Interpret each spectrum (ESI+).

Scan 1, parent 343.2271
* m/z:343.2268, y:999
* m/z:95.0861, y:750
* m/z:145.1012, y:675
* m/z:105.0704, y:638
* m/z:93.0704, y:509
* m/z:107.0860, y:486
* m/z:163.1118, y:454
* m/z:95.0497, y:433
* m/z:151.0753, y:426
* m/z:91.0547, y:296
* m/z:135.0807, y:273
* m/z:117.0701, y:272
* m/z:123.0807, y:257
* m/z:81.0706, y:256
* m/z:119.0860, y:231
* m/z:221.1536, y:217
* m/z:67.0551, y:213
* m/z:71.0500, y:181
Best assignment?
Ion formula C22H31O3+; adduct and structure open. CE 27.5.
Peaks:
343.2268 = precursor
221.1536 = C14H21O2+
163.1118 = C11H15O+
151.0753 = C9H11O2+
145.1012 = C11H13+
135.0807 = C9H11O+
123.0807 = C8H11O+
119.0860 = C9H11+
117.0701 = C9H9+
107.0860 = C8H11+
105.0704 = C8H9+
95.0861 = C7H11+
95.0497 = C6H7O+
93.0704 = C7H9+
91.0547 = C7H7+
81.0706 = C6H9+
71.0500 = C4H7O+
67.0551 = C5H7+

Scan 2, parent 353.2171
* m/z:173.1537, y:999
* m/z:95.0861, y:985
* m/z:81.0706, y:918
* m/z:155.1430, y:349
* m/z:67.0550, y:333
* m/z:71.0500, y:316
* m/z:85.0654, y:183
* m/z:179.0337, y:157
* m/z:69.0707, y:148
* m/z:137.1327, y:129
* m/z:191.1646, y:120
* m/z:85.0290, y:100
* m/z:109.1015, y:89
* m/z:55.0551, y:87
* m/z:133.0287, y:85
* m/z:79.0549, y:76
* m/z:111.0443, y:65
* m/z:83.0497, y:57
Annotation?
C16H33O8+; most likely C16H32O8 as [M+H]+. No structure assigned. Likely class: Fatty Acyls. CE 27.5.
Peaks:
191.1646 = C10H23O3+
173.1537 = C10H21O2+
155.1430 = C10H19O+
137.1327 = C10H17+
133.0287 = C8H5O2+
111.0443 = C6H7O2+
109.1015 = C8H13+
95.0861 = C7H11+
85.0654 = C5H9O+
85.0290 = C4H5O2+
83.0497 = C5H7O+
81.0706 = C6H9+
79.0549 = C6H7+
71.0500 = C4H7O+
69.0707 = C5H9+
67.0550 = C5H7+
55.0551 = C4H7+

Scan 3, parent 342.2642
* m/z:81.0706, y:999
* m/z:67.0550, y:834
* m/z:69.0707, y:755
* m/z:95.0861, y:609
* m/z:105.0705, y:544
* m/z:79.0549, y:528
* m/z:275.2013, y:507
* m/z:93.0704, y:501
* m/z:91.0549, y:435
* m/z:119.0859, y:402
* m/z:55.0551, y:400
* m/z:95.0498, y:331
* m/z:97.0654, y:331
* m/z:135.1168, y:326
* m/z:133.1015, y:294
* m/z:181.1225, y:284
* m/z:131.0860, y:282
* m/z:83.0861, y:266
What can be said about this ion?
Ion formula C19H36NO4+; adduct and structure open. CE 27.5.
Peaks:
275.2013 = C18H27O2+ (loss of CH9NO2)
181.1225 = C11H17O2+
135.1168 = C10H15+
133.1015 = C10H13+
131.0860 = C10H11+
119.0859 = C9H11+
105.0705 = C8H9+
97.0654 = C6H9O+
95.0861 = C7H11+
95.0498 = C6H7O+
93.0704 = C7H9+
91.0549 = C7H7+
83.0861 = C6H11+
81.0706 = C6H9+
79.0549 = C6H7+
69.0707 = C5H9+
67.0550 = C5H7+
55.0551 = C4H7+

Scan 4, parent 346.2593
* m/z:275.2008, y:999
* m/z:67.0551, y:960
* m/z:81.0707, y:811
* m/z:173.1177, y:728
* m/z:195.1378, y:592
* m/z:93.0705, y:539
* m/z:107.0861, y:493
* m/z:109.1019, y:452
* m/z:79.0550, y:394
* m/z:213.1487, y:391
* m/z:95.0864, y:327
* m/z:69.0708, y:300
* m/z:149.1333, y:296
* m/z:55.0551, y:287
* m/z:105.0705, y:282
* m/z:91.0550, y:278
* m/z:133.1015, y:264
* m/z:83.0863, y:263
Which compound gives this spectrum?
C18H36NO5+; most likely C18H32O5 as [M+NH4]+. No structure assigned. Likely class: Fatty Acyls. CE 27.5.
Peaks:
275.2008 = C18H27O2+ (loss of H9NO3)
213.1487 = C12H21O3+
173.1177 = C9H17O3+
149.1333 = C11H17+
133.1015 = C10H13+
109.1019 = C8H13+
107.0861 = C8H11+
105.0705 = C8H9+
95.0864 = C7H11+
93.0705 = C7H9+
91.0550 = C7H7+
83.0863 = C6H11+
81.0707 = C6H9+
79.0550 = C6H7+
69.0708 = C5H9+
67.0551 = C5H7+
55.0551 = C4H7+

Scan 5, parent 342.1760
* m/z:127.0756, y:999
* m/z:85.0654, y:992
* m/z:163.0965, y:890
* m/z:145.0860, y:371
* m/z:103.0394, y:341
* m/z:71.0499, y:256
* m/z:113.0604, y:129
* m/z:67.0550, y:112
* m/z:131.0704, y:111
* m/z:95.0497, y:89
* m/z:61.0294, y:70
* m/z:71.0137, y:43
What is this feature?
C13H28NO9+; most likely C13H24O9 as [M+NH4]+. No structure assigned. Likely class: Fatty Acyls. CE 27.5.
Peaks:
163.0965 = C7H15O4+
145.0860 = C7H13O3+
131.0704 = C6H11O3+
127.0756 = C7H11O2+
113.0604 = C6H9O2+
103.0394 = C4H7O3+
95.0497 = C6H7O+
85.0654 = C5H9O+
71.0499 = C4H7O+
71.0137 = C3H3O2+
67.0550 = C5H7+
61.0294 = C2H5O2+
Possible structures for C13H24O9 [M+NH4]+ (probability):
COC(=O)CC(CC(C)O)OC1OC(CO)C(O)C(O)C1O 0.07
COC(=O)CC(O)CC(C)OC1OC(CO)C(O)C(O)C1O (in silico) 0.03
something else 0.90

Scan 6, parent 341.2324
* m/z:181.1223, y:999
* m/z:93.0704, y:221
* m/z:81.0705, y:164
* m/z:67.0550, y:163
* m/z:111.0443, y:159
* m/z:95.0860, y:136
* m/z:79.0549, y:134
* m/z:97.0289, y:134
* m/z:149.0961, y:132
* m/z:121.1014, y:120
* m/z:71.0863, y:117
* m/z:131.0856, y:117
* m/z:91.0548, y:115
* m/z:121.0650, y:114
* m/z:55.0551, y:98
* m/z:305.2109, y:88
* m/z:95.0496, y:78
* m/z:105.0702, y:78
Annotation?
Ion formula C19H33O5+; adduct and structure open. CE 27.5.
Peaks:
305.2109 = C19H29O3+ (loss of 2 H2O)
181.1223 = C11H17O2+
149.0961 = C10H13O+
131.0856 = C10H11+
121.1014 = C9H13+
121.0650 = C8H9O+
111.0443 = C6H7O2+
105.0702 = C8H9+
97.0289 = C5H5O2+
95.0860 = C7H11+
95.0496 = C6H7O+
93.0704 = C7H9+
91.0548 = C7H7+
81.0705 = C6H9+
79.0549 = C6H7+
71.0863 = C5H11+
67.0550 = C5H7+
55.0551 = C4H7+

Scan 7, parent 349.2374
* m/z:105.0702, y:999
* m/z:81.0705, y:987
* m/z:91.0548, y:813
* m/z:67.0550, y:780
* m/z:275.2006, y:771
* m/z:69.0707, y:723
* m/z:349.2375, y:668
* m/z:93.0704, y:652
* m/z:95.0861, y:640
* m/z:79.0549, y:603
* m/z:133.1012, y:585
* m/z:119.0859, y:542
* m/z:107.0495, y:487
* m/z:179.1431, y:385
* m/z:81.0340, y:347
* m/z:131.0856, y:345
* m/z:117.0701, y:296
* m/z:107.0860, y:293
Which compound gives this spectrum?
Ion formula C21H33O4+; adduct and structure open. CE 27.5.
Peaks:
349.2375 = precursor
275.2006 = C18H27O2+ (loss of C3H6O2)
179.1431 = C12H19O+
133.1012 = C10H13+
131.0856 = C10H11+
119.0859 = C9H11+
117.0701 = C9H9+
107.0860 = C8H11+
107.0495 = C7H7O+
105.0702 = C8H9+
95.0861 = C7H11+
93.0704 = C7H9+
91.0548 = C7H7+
81.0705 = C6H9+
81.0340 = C5H5O+
79.0549 = C6H7+
69.0707 = C5H9+
67.0550 = C5H7+
Possible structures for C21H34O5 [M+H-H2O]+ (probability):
CCC=CCC1C(=O)C=CC1CCCCCCCC(=O)OCC(O)CO 0.38
something else 0.62

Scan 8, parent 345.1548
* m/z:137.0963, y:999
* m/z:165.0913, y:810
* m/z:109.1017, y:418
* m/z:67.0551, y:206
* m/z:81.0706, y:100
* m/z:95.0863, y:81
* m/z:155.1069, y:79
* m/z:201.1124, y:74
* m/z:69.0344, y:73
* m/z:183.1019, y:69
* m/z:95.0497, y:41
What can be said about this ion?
Ion formula C16H25O8+; adduct and structure open. CE 27.5.
Peaks:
201.1124 = C10H17O4+
183.1019 = C10H15O3+
165.0913 = C10H13O2+
155.1069 = C9H15O2+
137.0963 = C9H13O+
109.1017 = C8H13+
95.0863 = C7H11+
95.0497 = C6H7O+
81.0706 = C6H9+
69.0344 = C4H5O+
67.0551 = C5H7+

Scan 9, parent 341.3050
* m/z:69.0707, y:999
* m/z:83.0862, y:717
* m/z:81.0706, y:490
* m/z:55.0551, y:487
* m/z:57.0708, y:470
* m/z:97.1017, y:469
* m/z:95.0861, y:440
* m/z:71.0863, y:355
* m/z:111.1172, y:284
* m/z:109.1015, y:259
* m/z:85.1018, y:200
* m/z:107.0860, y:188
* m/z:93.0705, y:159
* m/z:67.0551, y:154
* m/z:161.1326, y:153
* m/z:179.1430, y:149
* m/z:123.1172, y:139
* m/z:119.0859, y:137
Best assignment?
Ion formula C21H41O3+; adduct and structure open. CE 27.5.
Peaks:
179.1430 = C12H19O+
161.1326 = C12H17+
123.1172 = C9H15+
119.0859 = C9H11+
111.1172 = C8H15+
109.1015 = C8H13+
107.0860 = C8H11+
97.1017 = C7H13+
95.0861 = C7H11+
93.0705 = C7H9+
85.1018 = C6H13+
83.0862 = C6H11+
81.0706 = C6H9+
71.0863 = C5H11+
69.0707 = C5H9+
67.0551 = C5H7+
57.0708 = C4H9+
55.0551 = C4H7+

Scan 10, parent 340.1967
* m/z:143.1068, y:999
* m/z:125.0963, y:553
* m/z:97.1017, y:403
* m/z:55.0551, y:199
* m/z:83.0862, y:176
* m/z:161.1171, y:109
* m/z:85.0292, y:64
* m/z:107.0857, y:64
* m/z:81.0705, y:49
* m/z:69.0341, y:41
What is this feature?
C14H30NO8+; most likely C14H26O8 as [M+NH4]+. No structure assigned. Likely class: Fatty Acyls. CE 27.5.
Peaks:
161.1171 = C8H17O3+
143.1068 = C8H15O2+
125.0963 = C8H13O+
107.0857 = C8H11+
97.1017 = C7H13+
85.0292 = C4H5O2+
83.0862 = C6H11+
81.0705 = C6H9+
69.0341 = C4H5O+
55.0551 = C4H7+

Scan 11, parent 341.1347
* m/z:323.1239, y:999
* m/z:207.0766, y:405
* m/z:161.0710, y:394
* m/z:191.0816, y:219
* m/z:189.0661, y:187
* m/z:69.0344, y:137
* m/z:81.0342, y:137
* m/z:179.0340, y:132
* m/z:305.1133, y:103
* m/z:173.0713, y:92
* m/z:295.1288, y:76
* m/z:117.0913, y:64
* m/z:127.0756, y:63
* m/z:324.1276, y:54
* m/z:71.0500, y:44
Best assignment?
C15H21N2O7+; most likely C15H20N2O7 as [M+H]+. No structure assigned. CE 27.5.
Peaks:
323.1239 = C15H19N2O6+ (loss of H2O)
305.1133 = C15H17N2O5+ (loss of 2 H2O)
295.1288 = C14H19N2O5+ (loss of CH2O2)
207.0766 = C10H11N2O3+
191.0816 = C10H11N2O2+
189.0661 = C10H9N2O2+
179.0340 = C9H7O4+
173.0713 = C10H9N2O+
161.0710 = C9H9N2O+
127.0756 = C7H11O2+
117.0913 = C6H13O2+
81.0342 = C5H5O+
71.0500 = C4H7O+
69.0344 = C4H5O+

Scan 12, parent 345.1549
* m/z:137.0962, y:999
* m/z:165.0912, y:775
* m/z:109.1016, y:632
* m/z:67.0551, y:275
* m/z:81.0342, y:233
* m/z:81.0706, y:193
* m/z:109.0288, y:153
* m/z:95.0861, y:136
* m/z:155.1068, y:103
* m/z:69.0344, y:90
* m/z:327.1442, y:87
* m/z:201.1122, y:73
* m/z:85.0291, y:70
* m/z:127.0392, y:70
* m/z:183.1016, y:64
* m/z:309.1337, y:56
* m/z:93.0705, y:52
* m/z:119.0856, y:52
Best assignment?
Ion formula C16H25O8+; adduct and structure open. CE 27.5.
Peaks:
327.1442 = C16H23O7+ (loss of H2O)
309.1337 = C16H21O6+ (loss of 2 H2O)
201.1122 = C10H17O4+
183.1016 = C10H15O3+
165.0912 = C10H13O2+
155.1068 = C9H15O2+
137.0962 = C9H13O+
127.0392 = C6H7O3+
119.0856 = C9H11+
109.1016 = C8H13+
109.0288 = C6H5O2+
95.0861 = C7H11+
93.0705 = C7H9+
85.0291 = C4H5O2+
81.0706 = C6H9+
81.0342 = C5H5O+
69.0344 = C4H5O+
67.0551 = C5H7+

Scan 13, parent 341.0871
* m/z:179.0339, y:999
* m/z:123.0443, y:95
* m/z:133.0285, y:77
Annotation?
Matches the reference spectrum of Esculin. Formula C15H16O9, ion [M+H]+, structure O=c1ccc2cc(OC3OC(CO)C(O)C(O)C3O)c(O)cc2o1. Ambiguous: Cichoriin (O=c1ccc2cc(O)c(OC3OC(CO)C(O)C(O)C3O)cc2o1) fits too. Compound class: Phenylpropanoids and polyketides / Coumarins and derivatives. CE 27.5.
Peaks:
179.0339 = C9H7O4+
133.0285 = C8H5O2+
123.0443 = C7H7O2+

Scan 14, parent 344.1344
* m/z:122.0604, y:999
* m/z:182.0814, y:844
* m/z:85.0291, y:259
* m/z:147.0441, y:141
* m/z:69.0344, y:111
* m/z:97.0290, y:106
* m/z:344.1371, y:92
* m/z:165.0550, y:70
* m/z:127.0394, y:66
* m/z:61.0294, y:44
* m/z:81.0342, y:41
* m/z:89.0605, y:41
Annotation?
C15H22NO8+; most likely C15H21NO8 as [M+H]+. No structure assigned. CE 27.5.
Peaks:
344.1371 = precursor
182.0814 = C9H12NO3+
165.0550 = C9H9O3+
147.0441 = C9H7O2+
127.0394 = C6H7O3+
122.0604 = C7H8NO+
97.0290 = C5H5O2+
89.0605 = C4H9O2+
85.0291 = C4H5O2+
81.0342 = C5H5O+
69.0344 = C4H5O+
61.0294 = C2H5O2+
Possible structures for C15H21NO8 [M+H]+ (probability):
COC1C=CC(=CC#N)C(OC2OC(CO)C(O)C(O)C2O)C1O 0.08
Nc1cc(CCC(=O)O)ccc1OC1OC(CO)C(O)C(O)C1O (in silico) 0.05
O=C(O)CCNc1ccc(OC2OC(CO)C(O)C(O)C2O)cc1 (in silico) 0.04
something else 0.83

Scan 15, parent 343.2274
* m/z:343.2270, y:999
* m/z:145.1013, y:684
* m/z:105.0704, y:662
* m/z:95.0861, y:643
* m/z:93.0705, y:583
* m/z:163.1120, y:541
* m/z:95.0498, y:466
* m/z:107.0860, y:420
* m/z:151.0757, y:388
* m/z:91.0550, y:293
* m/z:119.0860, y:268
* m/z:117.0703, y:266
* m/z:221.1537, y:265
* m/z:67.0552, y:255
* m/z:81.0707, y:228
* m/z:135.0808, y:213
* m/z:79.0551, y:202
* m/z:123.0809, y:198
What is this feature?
Ion formula C22H31O3+; adduct and structure open. CE 27.5.
Peaks:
343.2270 = precursor
221.1537 = C14H21O2+
163.1120 = C11H15O+
151.0757 = C9H11O2+
145.1013 = C11H13+
135.0808 = C9H11O+
123.0809 = C8H11O+
119.0860 = C9H11+
117.0703 = C9H9+
107.0860 = C8H11+
105.0704 = C8H9+
95.0861 = C7H11+
95.0498 = C6H7O+
93.0705 = C7H9+
91.0550 = C7H7+
81.0707 = C6H9+
79.0551 = C6H7+
67.0552 = C5H7+

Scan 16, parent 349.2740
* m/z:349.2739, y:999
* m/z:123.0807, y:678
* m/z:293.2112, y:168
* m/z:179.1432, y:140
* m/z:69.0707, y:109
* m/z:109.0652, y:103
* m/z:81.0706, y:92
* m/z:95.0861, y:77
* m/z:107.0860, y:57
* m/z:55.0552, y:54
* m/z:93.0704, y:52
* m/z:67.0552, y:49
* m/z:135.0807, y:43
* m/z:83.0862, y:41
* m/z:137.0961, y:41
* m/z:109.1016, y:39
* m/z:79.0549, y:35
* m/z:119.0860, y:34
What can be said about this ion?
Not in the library, but it fragments like FA 18:3 ethyl ester offset by +42.0106 = +C2H2O. So [M+H]+ of C22H36O3. The scaffold is a hypothesis. CE 27.5.
Peaks:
349.2739 = precursor
179.1432 = C12H19O+
137.0961 = C9H13O+
135.0807 = C9H11O+
123.0807 = C8H11O+
119.0860 = C9H11+
109.1016 = C8H13+
109.0652 = C7H9O+
107.0860 = C8H11+
95.0861 = C7H11+
93.0704 = C7H9+
83.0862 = C6H11+
81.0706 = C6H9+
79.0549 = C6H7+
69.0707 = C5H9+
67.0552 = C5H7+
55.0552 = C4H7+

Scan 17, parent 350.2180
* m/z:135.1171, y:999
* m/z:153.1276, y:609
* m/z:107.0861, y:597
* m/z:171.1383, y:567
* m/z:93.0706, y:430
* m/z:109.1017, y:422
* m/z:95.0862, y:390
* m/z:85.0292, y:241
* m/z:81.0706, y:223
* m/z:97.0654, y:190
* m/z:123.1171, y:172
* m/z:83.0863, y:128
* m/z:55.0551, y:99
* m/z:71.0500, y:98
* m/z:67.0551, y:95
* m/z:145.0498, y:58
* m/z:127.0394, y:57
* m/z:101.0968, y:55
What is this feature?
C16H32NO7+; most likely C16H28O7 as [M+NH4]+. No structure assigned. CE 27.5.
Peaks:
171.1383 = C10H19O2+
153.1276 = C10H17O+
145.0498 = C6H9O4+
135.1171 = C10H15+
127.0394 = C6H7O3+
123.1171 = C9H15+
109.1017 = C8H13+
107.0861 = C8H11+
101.0968 = C6H13O+
97.0654 = C6H9O+
95.0862 = C7H11+
93.0706 = C7H9+
85.0292 = C4H5O2+
83.0863 = C6H11+
81.0706 = C6H9+
71.0500 = C4H7O+
67.0551 = C5H7+
55.0551 = C4H7+

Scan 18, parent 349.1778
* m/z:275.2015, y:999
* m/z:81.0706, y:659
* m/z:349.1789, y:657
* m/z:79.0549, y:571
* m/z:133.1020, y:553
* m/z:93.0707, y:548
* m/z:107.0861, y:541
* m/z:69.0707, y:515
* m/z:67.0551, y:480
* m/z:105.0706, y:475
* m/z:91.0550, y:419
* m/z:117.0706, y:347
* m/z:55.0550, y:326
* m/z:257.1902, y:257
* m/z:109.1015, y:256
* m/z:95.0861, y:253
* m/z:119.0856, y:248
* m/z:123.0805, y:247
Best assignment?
C18H30KO4+; most likely C18H30O4 as [M+K]+. No structure assigned. CE 27.5.
Peaks:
349.1789 = precursor
275.2015 = C18H27O2+ (loss of H3KO2)
257.1902 = C18H25O+ (loss of H5KO3)
133.1020 = C10H13+
123.0805 = C8H11O+
119.0856 = C9H11+
117.0706 = C9H9+
109.1015 = C8H13+
107.0861 = C8H11+
105.0706 = C8H9+
95.0861 = C7H11+
93.0707 = C7H9+
91.0550 = C7H7+
81.0706 = C6H9+
79.0549 = C6H7+
69.0707 = C5H9+
67.0551 = C5H7+
55.0550 = C4H7+

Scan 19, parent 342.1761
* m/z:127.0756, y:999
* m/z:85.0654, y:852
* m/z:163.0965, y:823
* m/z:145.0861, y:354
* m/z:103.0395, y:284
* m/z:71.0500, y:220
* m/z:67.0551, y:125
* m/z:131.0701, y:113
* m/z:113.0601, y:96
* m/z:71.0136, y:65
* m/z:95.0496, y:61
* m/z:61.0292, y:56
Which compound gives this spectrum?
C13H28NO9+; most likely C13H24O9 as [M+NH4]+. No structure assigned. Likely class: Fatty Acyls. CE 27.5.
Peaks:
163.0965 = C7H15O4+
145.0861 = C7H13O3+
131.0701 = C6H11O3+
127.0756 = C7H11O2+
113.0601 = C6H9O2+
103.0395 = C4H7O3+
95.0496 = C6H7O+
85.0654 = C5H9O+
71.0500 = C4H7O+
71.0136 = C3H3O2+
67.0551 = C5H7+
61.0292 = C2H5O2+
Possible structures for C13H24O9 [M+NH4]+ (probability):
COC(=O)CC(CC(C)O)OC1OC(CO)C(O)C(O)C1O 0.07
COC(=O)CC(O)CC(C)OC1OC(CO)C(O)C(O)C1O (in silico) 0.03
something else 0.90

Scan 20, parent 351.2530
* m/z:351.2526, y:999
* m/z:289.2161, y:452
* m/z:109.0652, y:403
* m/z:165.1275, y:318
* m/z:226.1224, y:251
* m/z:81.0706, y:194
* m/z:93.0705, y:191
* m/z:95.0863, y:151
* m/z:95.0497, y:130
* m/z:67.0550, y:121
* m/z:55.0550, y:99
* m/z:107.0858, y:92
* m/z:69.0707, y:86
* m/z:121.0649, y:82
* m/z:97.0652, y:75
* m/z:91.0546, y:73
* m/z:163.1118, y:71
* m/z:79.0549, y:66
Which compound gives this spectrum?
Ion formula C21H35O4+; adduct and structure open. CE 27.5.
Peaks:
351.2526 = precursor
289.2161 = C19H29O2+ (loss of C2H6O2)
165.1275 = C11H17O+
163.1118 = C11H15O+
121.0649 = C8H9O+
109.0652 = C7H9O+
107.0858 = C8H11+
97.0652 = C6H9O+
95.0863 = C7H11+
95.0497 = C6H7O+
93.0705 = C7H9+
91.0546 = C7H7+
81.0706 = C6H9+
79.0549 = C6H7+
69.0707 = C5H9+
67.0550 = C5H7+
55.0550 = C4H7+

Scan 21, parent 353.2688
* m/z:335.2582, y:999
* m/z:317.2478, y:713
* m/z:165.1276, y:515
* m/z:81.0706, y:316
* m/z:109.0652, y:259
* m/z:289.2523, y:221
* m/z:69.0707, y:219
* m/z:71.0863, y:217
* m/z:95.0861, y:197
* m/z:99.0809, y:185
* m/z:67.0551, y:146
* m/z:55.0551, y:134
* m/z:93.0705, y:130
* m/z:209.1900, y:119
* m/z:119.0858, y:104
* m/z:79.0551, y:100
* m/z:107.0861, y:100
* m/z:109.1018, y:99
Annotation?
C21H37O4+; most likely C21H36O4 as [M+H]+. No structure assigned. CE 27.5.
Peaks:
335.2582 = C21H35O3+ (loss of H2O)
317.2478 = C21H33O2+ (loss of 2 H2O)
289.2523 = C20H33O+ (loss of CH2O2 + H2O)
209.1900 = C14H25O+
165.1276 = C11H17O+
119.0858 = C9H11+
109.1018 = C8H13+
109.0652 = C7H9O+
107.0861 = C8H11+
99.0809 = C6H11O+
95.0861 = C7H11+
93.0705 = C7H9+
81.0706 = C6H9+
79.0551 = C6H7+
71.0863 = C5H11+
69.0707 = C5H9+
67.0551 = C5H7+
55.0551 = C4H7+

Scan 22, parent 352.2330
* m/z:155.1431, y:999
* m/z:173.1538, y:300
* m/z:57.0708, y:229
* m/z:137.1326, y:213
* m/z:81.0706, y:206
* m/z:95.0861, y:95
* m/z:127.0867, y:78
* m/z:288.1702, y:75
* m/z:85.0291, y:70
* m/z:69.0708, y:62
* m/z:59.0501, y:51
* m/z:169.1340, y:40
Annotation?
C16H34NO7+; most likely C16H30O7 as [M+NH4]+. No structure assigned. CE 27.5.
Peaks:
173.1538 = C10H21O2+
155.1431 = C10H19O+
137.1326 = C10H17+
95.0861 = C7H11+
85.0291 = C4H5O2+
81.0706 = C6H9+
69.0708 = C5H9+
59.0501 = C3H7O+
57.0708 = C4H9+

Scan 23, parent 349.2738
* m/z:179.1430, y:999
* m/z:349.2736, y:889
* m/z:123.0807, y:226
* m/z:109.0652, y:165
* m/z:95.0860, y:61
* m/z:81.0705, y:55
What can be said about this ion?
Ion formula C22H37O3+; adduct and structure open. Likely class: Fatty Acyls. CE 27.5.
Peaks:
349.2736 = precursor
179.1430 = C12H19O+
123.0807 = C8H11O+
109.0652 = C7H9O+
95.0860 = C7H11+
81.0705 = C6H9+

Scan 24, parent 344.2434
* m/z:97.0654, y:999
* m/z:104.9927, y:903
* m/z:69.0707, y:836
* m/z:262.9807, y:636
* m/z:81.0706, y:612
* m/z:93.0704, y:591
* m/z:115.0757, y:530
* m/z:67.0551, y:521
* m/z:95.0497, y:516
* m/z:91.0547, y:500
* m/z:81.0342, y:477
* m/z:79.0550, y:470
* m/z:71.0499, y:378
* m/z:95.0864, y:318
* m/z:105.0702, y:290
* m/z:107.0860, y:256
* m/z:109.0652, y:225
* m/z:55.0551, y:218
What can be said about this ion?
C18H34NO5+; most likely C18H30O5 as [M+NH4]+. No structure assigned. CE 27.5.
Peaks:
115.0757 = C6H11O2+
109.0652 = C7H9O+
107.0860 = C8H11+
105.0702 = C8H9+
97.0654 = C6H9O+
95.0864 = C7H11+
95.0497 = C6H7O+
93.0704 = C7H9+
91.0547 = C7H7+
81.0706 = C6H9+
81.0342 = C5H5O+
79.0550 = C6H7+
71.0499 = C4H7O+
69.0707 = C5H9+
67.0551 = C5H7+
55.0551 = C4H7+

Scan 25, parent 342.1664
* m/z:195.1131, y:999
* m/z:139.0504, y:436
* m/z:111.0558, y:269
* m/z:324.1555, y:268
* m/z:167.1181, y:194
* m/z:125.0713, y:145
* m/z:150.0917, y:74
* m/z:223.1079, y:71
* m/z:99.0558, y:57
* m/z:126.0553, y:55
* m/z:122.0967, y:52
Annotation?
C15H24N3O6+; most likely C15H23N3O6 as [M+H]+. No structure assigned. Likely class: Carboxylic acids and derivatives. CE 27.5.
Peaks:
324.1555 = C15H22N3O5+ (loss of H2O)
223.1079 = C11H15N2O3+
195.1131 = C10H15N2O2+
167.1181 = C9H15N2O+
150.0917 = C9H12NO+
139.0504 = C6H7N2O2+
126.0553 = C6H8NO2+
125.0713 = C6H9N2O+
122.0967 = C8H12N+
111.0558 = C5H7N2O+
99.0558 = C4H7N2O+

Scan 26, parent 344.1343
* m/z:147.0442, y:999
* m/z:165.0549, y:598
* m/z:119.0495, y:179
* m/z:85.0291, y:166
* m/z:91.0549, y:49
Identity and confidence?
C15H22NO8+; most likely C15H18O8 as [M+NH4]+. No structure assigned. Likely class: Organooxygen compounds. CE 27.5.
Peaks:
165.0549 = C9H9O3+
147.0442 = C9H7O2+
119.0495 = C8H7O+
91.0549 = C7H7+
85.0291 = C4H5O2+
Possible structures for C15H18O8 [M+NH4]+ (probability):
O=C(O)C=Cc1ccc(OC2OC(CO)C(O)C(O)C2O)cc1 0.30
Coumaroyl Hexoside, O=C(C=Cc1ccc(O)cc1)OC1OC(CO)C(O)C(O)C1O 0.08
O=C(O)C=Cc1ccccc1OC1OC(CO)C(O)C(O)C1O 0.05
something else 0.57

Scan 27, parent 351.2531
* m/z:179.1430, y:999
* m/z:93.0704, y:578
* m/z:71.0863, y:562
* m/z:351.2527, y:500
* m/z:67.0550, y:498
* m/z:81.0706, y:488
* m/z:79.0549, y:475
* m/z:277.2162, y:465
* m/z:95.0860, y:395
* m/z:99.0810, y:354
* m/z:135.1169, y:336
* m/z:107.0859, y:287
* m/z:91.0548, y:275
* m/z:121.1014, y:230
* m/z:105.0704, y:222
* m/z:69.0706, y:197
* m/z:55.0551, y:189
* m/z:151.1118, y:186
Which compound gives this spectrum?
Ion formula C21H35O4+; adduct and structure open. CE 27.5.
Peaks:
351.2527 = precursor
277.2162 = C18H29O2+ (loss of C3H6O2)
179.1430 = C12H19O+
151.1118 = C10H15O+
135.1169 = C10H15+
121.1014 = C9H13+
107.0859 = C8H11+
105.0704 = C8H9+
99.0810 = C6H11O+
95.0860 = C7H11+
93.0704 = C7H9+
91.0548 = C7H7+
81.0706 = C6H9+
79.0549 = C6H7+
71.0863 = C5H11+
69.0706 = C5H9+
67.0550 = C5H7+
55.0551 = C4H7+

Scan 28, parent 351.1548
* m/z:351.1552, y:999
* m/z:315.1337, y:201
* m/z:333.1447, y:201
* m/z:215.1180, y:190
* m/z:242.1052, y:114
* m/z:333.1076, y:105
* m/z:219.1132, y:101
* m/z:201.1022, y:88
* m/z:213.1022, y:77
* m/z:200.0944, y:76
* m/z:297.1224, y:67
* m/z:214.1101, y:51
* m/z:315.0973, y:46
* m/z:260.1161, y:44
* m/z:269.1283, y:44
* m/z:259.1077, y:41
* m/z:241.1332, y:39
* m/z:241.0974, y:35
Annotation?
C17H23N2O6+; most likely C17H22N2O6 as [M+H]+. No structure assigned. CE 27.5.
Peaks:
351.1552 = precursor
333.1447 = C17H21N2O5+ (loss of H2O)
315.1337 = C17H19N2O4+ (loss of 2 H2O)
297.1224 = C17H17N2O3+ (loss of 3 H2O)
269.1283 = C16H17N2O2+ (loss of CH6O4)
260.1161 = C14H16N2O3+•
259.1077 = C14H15N2O3+ (loss of C3H8O3)
242.1052 = C14H14N2O2+•
241.1332 = C15H17N2O+
241.0974 = C14H13N2O2+
219.1132 = C12H15N2O2+
215.1180 = C13H15N2O+
214.1101 = C13H14N2O+•
213.1022 = C13H13N2O+
201.1022 = C12H13N2O+
200.0944 = C12H12N2O+•

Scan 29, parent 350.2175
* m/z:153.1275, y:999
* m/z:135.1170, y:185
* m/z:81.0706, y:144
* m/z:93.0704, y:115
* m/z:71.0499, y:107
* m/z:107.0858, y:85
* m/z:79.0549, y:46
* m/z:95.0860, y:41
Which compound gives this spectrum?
C16H32NO7+; most likely C16H28O7 as [M+NH4]+. No structure assigned. CE 27.5.
Peaks:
153.1275 = C10H17O+
135.1170 = C10H15+
107.0858 = C8H11+
95.0860 = C7H11+
93.0704 = C7H9+
81.0706 = C6H9+
79.0549 = C6H7+
71.0499 = C4H7O+

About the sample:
Study organism: Bergenia purpurascens
Acquired on: Q Exactive
Data set: Reference metabolome of Bergenia purpurascens, several tissues, redundant spectra removed
